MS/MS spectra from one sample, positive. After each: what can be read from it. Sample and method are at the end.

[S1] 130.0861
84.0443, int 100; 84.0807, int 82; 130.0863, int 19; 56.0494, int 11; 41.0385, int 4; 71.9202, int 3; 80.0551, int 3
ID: Composition C6H12NO2+; not identified further. Likely class: Carboxylic acids and derivatives. Possibly formed in the source. Retention time: 42 s. Energy setting: 50.
Peak assignments: 41.0385 = C3H5+; 56.0494 = C3H6N+; 84.0443 = C4H6NO+; 84.0807 = C5H10N+; 130.0863 = C6H12NO2+ (precursor)

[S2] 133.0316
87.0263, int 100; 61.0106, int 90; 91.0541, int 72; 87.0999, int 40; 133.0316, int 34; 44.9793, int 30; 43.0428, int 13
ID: Composition C5H9O2S+; not identified further. Retention time: 42 s. Energy setting: 50.
Peak assignments: 44.9793 = CHS+; 61.0106 = C2H5S+; 87.0263 = C4H7S+; 133.0316 = C5H9O2S+ (precursor)
Candidates for C5H8O2S [M+H]+, with the chance of each: 3-methylsulfanyloxolan-2-one, CSC1CCOC1=O: 0.18; not listed: 0.82

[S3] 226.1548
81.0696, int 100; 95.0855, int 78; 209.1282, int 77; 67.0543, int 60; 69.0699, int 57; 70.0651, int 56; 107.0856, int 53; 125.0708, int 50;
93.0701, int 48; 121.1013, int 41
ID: Composition C11H20N3O2+; not identified further. Retention time: 42 s. Energy setting: 50.
Peak assignments: 67.0543 = C5H7+; 69.0699 = C5H9+; 70.0651 = C4H8N+; 81.0696 = C6H9+; 93.0701 = C7H9+; 95.0855 = C7H11+; 107.0856 = C8H11+; 121.1013 = C9H13+; 125.0708 = C6H9N2O+; 209.1282 = C11H17N2O2+

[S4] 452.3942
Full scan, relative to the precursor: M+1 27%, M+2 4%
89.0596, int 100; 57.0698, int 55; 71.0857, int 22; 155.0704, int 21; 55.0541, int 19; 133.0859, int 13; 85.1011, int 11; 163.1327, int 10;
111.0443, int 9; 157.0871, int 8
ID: C24H54NO6+; most likely C24H50O6 as [M+NH4]+. No structure assigned. Likely class: Organooxygen compounds. Retention time: 43 s. Energy setting: 50.
Peak assignments: 55.0541 = C4H7+; 57.0698 = C4H9+; 71.0857 = C5H11+; 85.1011 = C6H13+; 111.0443 = C6H7O2+; 155.0704 = C8H11O3+; 163.1327 = C8H19O3+
Candidates for C24H50O6 [M+NH4]+, with the chance of each: CCCCCCCCCCCCCCOCCOCCOCCOCCOCCO: 0.46; not listed: 0.54

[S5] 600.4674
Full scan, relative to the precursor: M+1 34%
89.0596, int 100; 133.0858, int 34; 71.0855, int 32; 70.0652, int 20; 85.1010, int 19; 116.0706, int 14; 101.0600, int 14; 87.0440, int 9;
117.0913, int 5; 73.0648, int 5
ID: Composition C30H66NO10+; not identified further. Likely class: Organooxygen compounds. Retention time: 44 s. Energy setting: 50.
Peak assignments: 71.0855 = C5H11+; 73.0648 = C4H9O+; 85.1010 = C6H13+; 87.0440 = C4H7O2+; 89.0596 = C4H9O2+; 101.0600 = C5H9O2+; 117.0913 = C6H13O2+; 133.0858 = C6H13O3+

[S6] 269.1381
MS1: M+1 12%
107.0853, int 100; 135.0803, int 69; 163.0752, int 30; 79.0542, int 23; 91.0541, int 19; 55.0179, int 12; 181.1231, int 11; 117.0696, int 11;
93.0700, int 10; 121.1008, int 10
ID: C14H21O5+; most likely C14H20O5 as [M+H]+. No structure assigned. Retention time: 44 s. Energy setting: 50.
Peak assignments: 55.0179 = C3H3O+; 79.0542 = C6H7+; 91.0541 = C7H7+; 93.0700 = C7H9+; 107.0853 = C8H11+; 117.0696 = C9H9+; 121.1008 = C9H13+; 135.0803 = C9H11O+; 163.0752 = C10H11O2+

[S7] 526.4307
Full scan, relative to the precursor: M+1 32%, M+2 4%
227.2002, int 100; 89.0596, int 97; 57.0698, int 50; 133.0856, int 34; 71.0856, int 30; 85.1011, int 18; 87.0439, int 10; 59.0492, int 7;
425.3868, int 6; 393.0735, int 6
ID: C27H60NO8+; most likely C27H56O8 as [M+NH4]+. No structure assigned. Likely class: Organooxygen compounds. Retention time: 45 s. Energy setting: 50.
Peak assignments: 57.0698 = C4H9+; 59.0492 = C3H7O+; 71.0856 = C5H11+; 85.1011 = C6H13+; 87.0439 = C4H7O2+; 227.2002 = C14H27O2+
Candidates for C27H56O8 [M+NH4]+, with the chance of each: CCCCCCCCCCCCCOCCOCCOCCOCCOCCOCCOCCO: 0.45; CC(C)CCCCCCCCCCOCCOCCOCCOCCOCCOCCOCCO: 0.08; CCCCCCCCCCCOCCOCCOCCOCCOCCOCCOCCOCC (in silico): 0.04; CCCCCCCCCCCCOCC(C)OCCOCCOCCOCCOCCOCCO: 0.03; not listed: 0.40

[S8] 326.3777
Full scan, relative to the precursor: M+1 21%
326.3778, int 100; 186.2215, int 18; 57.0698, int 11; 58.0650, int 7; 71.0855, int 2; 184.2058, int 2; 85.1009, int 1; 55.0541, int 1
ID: Composition C22H48N+; not identified further. Likely class: Organonitrogen compounds. Retention time: 45 s. Energy setting: 50.
Peak assignments: 57.0698 = C4H9+; 58.0650 = C3H8N+; 71.0855 = C5H11+; 85.1009 = C6H13+; 184.2058 = C12H26N+; 186.2215 = C12H28N+; 326.3778 = C22H48N+ (precursor)

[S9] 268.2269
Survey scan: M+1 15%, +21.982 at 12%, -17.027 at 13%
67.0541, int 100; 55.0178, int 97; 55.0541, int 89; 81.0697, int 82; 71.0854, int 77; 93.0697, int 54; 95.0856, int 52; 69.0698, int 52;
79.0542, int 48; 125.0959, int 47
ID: Composition C16H30NO2+; not identified further. Retention time: 45 s. Energy setting: 50.
Peak assignments: 55.0178 = C3H3O+; 55.0541 = C4H7+; 67.0541 = C5H7+; 69.0698 = C5H9+; 71.0854 = C5H11+; 79.0542 = C6H7+; 81.0697 = C6H9+; 93.0697 = C7H9+; 95.0856 = C7H11+; 125.0959 = C8H13O+

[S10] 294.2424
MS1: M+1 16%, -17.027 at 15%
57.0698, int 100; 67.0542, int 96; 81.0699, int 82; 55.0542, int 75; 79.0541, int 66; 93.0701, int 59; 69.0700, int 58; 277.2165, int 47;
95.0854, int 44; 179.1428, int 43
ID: Composition C18H32NO2+; not identified further. Retention time: 45 s. Energy setting: 50.
Peak assignments: 55.0542 = C4H7+; 57.0698 = C4H9+; 67.0542 = C5H7+; 69.0700 = C5H9+; 79.0541 = C6H7+; 81.0699 = C6H9+; 93.0701 = C7H9+; 95.0854 = C7H11+; 179.1428 = C12H19O+; 277.2165 = C18H29O2+

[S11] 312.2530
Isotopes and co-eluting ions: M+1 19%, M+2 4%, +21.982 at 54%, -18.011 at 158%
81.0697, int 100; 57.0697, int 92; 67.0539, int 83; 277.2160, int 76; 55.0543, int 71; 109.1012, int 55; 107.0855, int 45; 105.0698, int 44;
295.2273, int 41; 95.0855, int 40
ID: Composition C18H34NO3+; not identified further. Retention time: 46 s. Energy setting: 50.
Peak assignments: 55.0543 = C4H7+; 57.0697 = C4H9+; 67.0539 = C5H7+; 81.0697 = C6H9+; 95.0855 = C7H11+; 105.0698 = C8H9+; 107.0855 = C8H11+; 109.1012 = C8H13+; 277.2160 = C18H29O2+; 295.2273 = C18H31O3+

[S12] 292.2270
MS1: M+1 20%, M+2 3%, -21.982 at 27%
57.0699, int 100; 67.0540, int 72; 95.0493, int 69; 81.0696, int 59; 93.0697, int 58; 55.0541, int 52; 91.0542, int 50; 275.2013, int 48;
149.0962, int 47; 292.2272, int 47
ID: Composition C18H30NO2+; not identified further. Retention time: 46 s. Energy setting: 50.
Peak assignments: 55.0541 = C4H7+; 57.0699 = C4H9+; 67.0540 = C5H7+; 81.0696 = C6H9+; 91.0542 = C7H7+; 93.0697 = C7H9+; 95.0493 = C6H7O+; 149.0962 = C10H13O+; 275.2013 = C18H27O2+; 292.2272 = C18H30NO2+ (precursor)

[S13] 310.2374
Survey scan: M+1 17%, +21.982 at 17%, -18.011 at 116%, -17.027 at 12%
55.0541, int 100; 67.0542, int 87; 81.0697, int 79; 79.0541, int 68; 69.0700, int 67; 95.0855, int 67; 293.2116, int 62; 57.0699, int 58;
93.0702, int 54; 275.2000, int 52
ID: Composition C18H32NO3+; not identified further. Retention time: 46 s. Energy setting: 50.
Peak assignments: 55.0541 = C4H7+; 57.0699 = C4H9+; 67.0542 = C5H7+; 69.0700 = C5H9+; 79.0541 = C6H7+; 81.0697 = C6H9+; 93.0702 = C7H9+; 95.0855 = C7H11+; 275.2000 = C18H27O2+; 293.2116 = C18H29O3+

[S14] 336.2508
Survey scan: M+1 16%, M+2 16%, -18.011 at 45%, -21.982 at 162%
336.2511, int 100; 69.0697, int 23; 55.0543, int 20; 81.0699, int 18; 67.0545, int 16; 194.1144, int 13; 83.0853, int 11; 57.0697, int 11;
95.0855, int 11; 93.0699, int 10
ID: Composition C18H35NNaO3+; not identified further. Another ion of the same compound would help confirm this. Retention time: 46 s. Energy setting: 50.
Peak assignments: 55.0543 = C4H7+; 57.0697 = C4H9+; 67.0545 = C5H7+; 69.0697 = C5H9+; 81.0699 = C6H9+; 83.0853 = C6H11+; 93.0699 = C7H9+; 95.0855 = C7H11+; 194.1144 = C9H17NNaO2+; 336.2511 = C18H35NNaO3+ (precursor)

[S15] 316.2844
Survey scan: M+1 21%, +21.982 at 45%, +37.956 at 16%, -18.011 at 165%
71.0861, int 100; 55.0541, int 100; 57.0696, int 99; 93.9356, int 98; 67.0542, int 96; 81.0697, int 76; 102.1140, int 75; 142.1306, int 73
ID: Composition C18H38NO3+; not identified further. Retention time: 47 s. Energy setting: 50.
Peak assignments: 55.0541 = C4H7+; 57.0696 = C4H9+; 67.0542 = C5H7+; 71.0861 = C5H11+; 81.0697 = C6H9+

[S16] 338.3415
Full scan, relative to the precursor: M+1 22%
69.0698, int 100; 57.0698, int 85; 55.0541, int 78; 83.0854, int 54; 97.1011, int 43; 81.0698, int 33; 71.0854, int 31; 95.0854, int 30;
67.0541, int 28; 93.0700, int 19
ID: FA 22:1 amide, C22H43NO, [M+H]+ (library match). (fatty acid amide). Retention time: 47 s. Energy setting: 50.
Peak assignments: 55.0541 = C4H7+; 57.0698 = C4H9+; 67.0541 = C5H7+; 69.0698 = C5H9+; 71.0854 = C5H11+; 81.0698 = C6H9+; 83.0854 = C6H11+; 93.0700 = C7H9+; 95.0854 = C7H11+; 97.1011 = C7H13+

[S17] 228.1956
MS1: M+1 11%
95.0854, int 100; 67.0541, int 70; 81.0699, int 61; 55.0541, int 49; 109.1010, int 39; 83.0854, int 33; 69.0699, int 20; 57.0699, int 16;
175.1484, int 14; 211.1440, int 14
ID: C13H26NO2+; most likely C13H25NO2 as [M+H]+. No structure assigned. Retention time: 47 s. Energy setting: 50.
Peak assignments: 55.0541 = C4H7+; 57.0699 = C4H9+; 67.0541 = C5H7+; 69.0699 = C5H9+; 81.0699 = C6H9+; 83.0854 = C6H11+; 95.0854 = C7H11+; 109.1010 = C8H13+; 175.1484 = C13H19+
Candidates for C13H25NO2 [M+H]+, with the chance of each: 13-aminotridec-8-enoic acid, NCCCCC=CCCCCCCC(=O)O: 0.29; 2-aminotridec-12-enoic acid, C=CCCCCCCCCCC(N)C(=O)O: 0.04; 12-oxotridecanamide, CC(=O)CCCCCCCCCCC(N)=O: 0.03; not listed: 0.64

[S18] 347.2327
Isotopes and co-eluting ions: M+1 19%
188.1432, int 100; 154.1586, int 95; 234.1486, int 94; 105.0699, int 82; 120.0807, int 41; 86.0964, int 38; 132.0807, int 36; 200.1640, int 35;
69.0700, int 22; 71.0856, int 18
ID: Composition C20H31N2O3+; not identified further. Likely class: Carboxylic acids and derivatives. Retention time: 47 s. Energy setting: 50.
Peak assignments: 69.0700 = C5H9+; 71.0856 = C5H11+; 86.0964 = C5H12N+; 105.0699 = C8H9+; 120.0807 = C8H10N+; 132.0807 = C9H10N+; 154.1586 = C10H20N+; 188.1432 = C13H18N+; 200.1640 = C11H22NO2+; 234.1486 = C14H20NO2+

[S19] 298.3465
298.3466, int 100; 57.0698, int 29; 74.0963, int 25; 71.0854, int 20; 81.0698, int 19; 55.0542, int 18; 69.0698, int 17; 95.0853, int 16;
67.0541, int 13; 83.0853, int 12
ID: Composition C20H44N+; not identified further. Retention time: 47 s. Energy setting: 50.
Peak assignments: 55.0542 = C4H7+; 57.0698 = C4H9+; 69.0698 = C5H9+; 71.0854 = C5H11+; 74.0963 = C4H12N+; 83.0853 = C6H11+; 298.3466 = C20H44N+ (precursor)
Candidates for C20H44N [M]+, with the chance of each: Ethyl-hexadecyl-dimethylammonium, CCCCCCCCCCCCCCCC[N+](C)(C)CC: 0.15; not listed: 0.85

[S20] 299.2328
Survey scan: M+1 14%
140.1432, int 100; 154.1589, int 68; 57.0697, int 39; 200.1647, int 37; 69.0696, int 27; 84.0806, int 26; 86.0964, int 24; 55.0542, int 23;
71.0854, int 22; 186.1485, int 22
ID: Composition C16H31N2O3+; not identified further. Retention time: 47 s. Energy setting: 50.
Peak assignments: 55.0542 = C4H7+; 57.0697 = C4H9+; 69.0696 = C5H9+; 71.0854 = C5H11+; 84.0806 = C5H10N+; 86.0964 = C5H12N+; 140.1432 = C9H18N+; 154.1589 = C10H20N+; 186.1485 = C10H20NO2+; 200.1647 = C11H22NO2+

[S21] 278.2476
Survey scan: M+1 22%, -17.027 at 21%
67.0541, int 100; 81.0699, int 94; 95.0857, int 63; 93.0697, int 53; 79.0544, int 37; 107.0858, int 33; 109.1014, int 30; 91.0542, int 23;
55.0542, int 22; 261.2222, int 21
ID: Composition C18H32NO+; not identified further. Retention time: 47 s. Energy setting: 50.
Peak assignments: 55.0542 = C4H7+; 67.0541 = C5H7+; 79.0544 = C6H7+; 81.0699 = C6H9+; 91.0542 = C7H7+; 93.0697 = C7H9+; 95.0857 = C7H11+; 107.0858 = C8H11+; 109.1014 = C8H13+

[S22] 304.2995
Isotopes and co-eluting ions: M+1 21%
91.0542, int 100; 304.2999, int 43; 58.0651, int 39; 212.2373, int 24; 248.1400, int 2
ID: Composition C21H38N+; not identified further. Likely class: Benzene and substituted derivatives. Retention time: 48 s. Energy setting: 50.
Peak assignments: 58.0651 = C3H8N+; 91.0542 = C7H7+; 212.2373 = C14H30N+; 304.2999 = C21H38N+ (precursor)

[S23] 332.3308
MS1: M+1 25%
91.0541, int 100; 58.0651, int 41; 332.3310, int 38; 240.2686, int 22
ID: Composition C23H42N+; not identified further. Likely class: Benzene and substituted derivatives. Retention time: 48 s. Energy setting: 50.
Peak assignments: 58.0651 = C3H8N+; 91.0541 = C7H7+; 240.2686 = C16H34N+; 332.3310 = C23H42N+ (precursor)

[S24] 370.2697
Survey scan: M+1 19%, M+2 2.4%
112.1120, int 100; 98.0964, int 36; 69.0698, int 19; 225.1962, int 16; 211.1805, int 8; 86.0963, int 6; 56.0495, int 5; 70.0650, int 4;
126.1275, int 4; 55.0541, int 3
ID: C19H36N3O4+; most likely C19H35N3O4 as [M+H]+. No structure assigned. Retention time: 48 s. Energy setting: 50.
Peak assignments: 56.0495 = C3H6N+; 69.0698 = C5H9+; 86.0963 = C5H12N+; 98.0964 = C6H12N+; 112.1120 = C7H14N+; 211.1805 = C12H23N2O+; 225.1962 = C13H25N2O+

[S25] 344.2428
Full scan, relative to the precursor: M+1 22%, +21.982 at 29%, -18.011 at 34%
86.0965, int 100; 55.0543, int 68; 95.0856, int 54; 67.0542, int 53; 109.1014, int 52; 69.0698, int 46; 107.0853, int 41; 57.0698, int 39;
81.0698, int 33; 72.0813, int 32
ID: C18H34NO5+; most likely C18H33NO5 as [M+H]+. No structure assigned. Retention time: 48 s. Energy setting: 50.
Peak assignments: 55.0543 = C4H7+; 57.0698 = C4H9+; 67.0542 = C5H7+; 69.0698 = C5H9+; 72.0813 = C4H10N+; 81.0698 = C6H9+; 86.0965 = C5H12N+; 95.0856 = C7H11+; 107.0853 = C8H11+; 109.1014 = C8H13+

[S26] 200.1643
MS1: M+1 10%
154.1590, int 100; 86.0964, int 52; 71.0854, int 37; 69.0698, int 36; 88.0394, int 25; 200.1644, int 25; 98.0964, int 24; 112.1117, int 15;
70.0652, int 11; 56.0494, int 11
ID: Composition C11H22NO2+; not identified further. Retention time: 48 s. Energy setting: 50.
Peak assignments: 56.0494 = C3H6N+; 69.0698 = C5H9+; 70.0652 = C4H8N+; 71.0854 = C5H11+; 86.0964 = C5H12N+; 88.0394 = C3H6NO2+; 98.0964 = C6H12N+; 112.1117 = C7H14N+; 154.1590 = C10H20N+; 200.1644 = C11H22NO2+ (precursor)

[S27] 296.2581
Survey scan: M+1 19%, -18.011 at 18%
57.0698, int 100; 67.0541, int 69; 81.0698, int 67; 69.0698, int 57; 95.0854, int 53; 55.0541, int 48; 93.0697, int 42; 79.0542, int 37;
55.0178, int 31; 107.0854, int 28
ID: Composition C18H34NO2+; not identified further. Retention time: 49 s. Energy setting: 50.
Peak assignments: 55.0178 = C3H3O+; 55.0541 = C4H7+; 57.0698 = C4H9+; 67.0541 = C5H7+; 69.0698 = C5H9+; 79.0542 = C6H7+; 81.0698 = C6H9+; 93.0697 = C7H9+; 95.0854 = C7H11+; 107.0854 = C8H11+

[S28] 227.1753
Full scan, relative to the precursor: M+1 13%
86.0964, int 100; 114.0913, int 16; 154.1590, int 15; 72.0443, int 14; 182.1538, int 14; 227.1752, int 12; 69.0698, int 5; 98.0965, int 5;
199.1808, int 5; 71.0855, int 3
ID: Composition C12H23N2O2+; not identified further. Likely class: Carboxylic acids and derivatives. Retention time: 49 s. Energy setting: 50.
Peak assignments: 69.0698 = C5H9+; 72.0443 = C3H6NO+; 86.0964 = C5H12N+; 98.0965 = C6H12N+; 114.0913 = C6H12NO+; 154.1590 = C10H20N+; 182.1538 = C11H20NO+; 199.1808 = C11H23N2O+; 227.1752 = C12H23N2O2+ (precursor)

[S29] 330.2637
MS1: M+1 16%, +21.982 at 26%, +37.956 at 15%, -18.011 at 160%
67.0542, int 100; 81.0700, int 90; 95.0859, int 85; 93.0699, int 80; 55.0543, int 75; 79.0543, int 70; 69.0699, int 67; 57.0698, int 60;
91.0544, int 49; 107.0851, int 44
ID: Composition C18H36NO4+; not identified further. Retention time: 49 s. Energy setting: 50.
Peak assignments: 55.0543 = C4H7+; 57.0698 = C4H9+; 67.0542 = C5H7+; 69.0699 = C5H9+; 79.0543 = C6H7+; 81.0700 = C6H9+; 91.0544 = C7H7+; 93.0699 = C7H9+; 95.0859 = C7H11+; 107.0851 = C8H11+

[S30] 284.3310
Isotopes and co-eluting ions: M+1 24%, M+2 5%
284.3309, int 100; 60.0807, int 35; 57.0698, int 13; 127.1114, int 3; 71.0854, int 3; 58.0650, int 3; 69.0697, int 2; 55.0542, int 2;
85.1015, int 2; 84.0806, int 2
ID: C19H42N+; most likely C19H42N as [M]+. No structure assigned. Likely class: Organonitrogen compounds. Retention time: 49 s. Energy setting: 50.
Peak assignments: 55.0542 = C4H7+; 57.0698 = C4H9+; 58.0650 = C3H8N+; 60.0807 = C3H10N+; 69.0697 = C5H9+; 71.0854 = C5H11+; 85.1015 = C6H13+; 284.3309 = C19H42N+ (precursor)
Candidates for C19H42N [M]+, with the chance of each: cetrimonium, CCCCCCCCCCCCCCCC[N+](C)(C)C: 0.17; not listed: 0.83

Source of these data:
Acquired on: Thermo Orbitrap Exploris 240
Run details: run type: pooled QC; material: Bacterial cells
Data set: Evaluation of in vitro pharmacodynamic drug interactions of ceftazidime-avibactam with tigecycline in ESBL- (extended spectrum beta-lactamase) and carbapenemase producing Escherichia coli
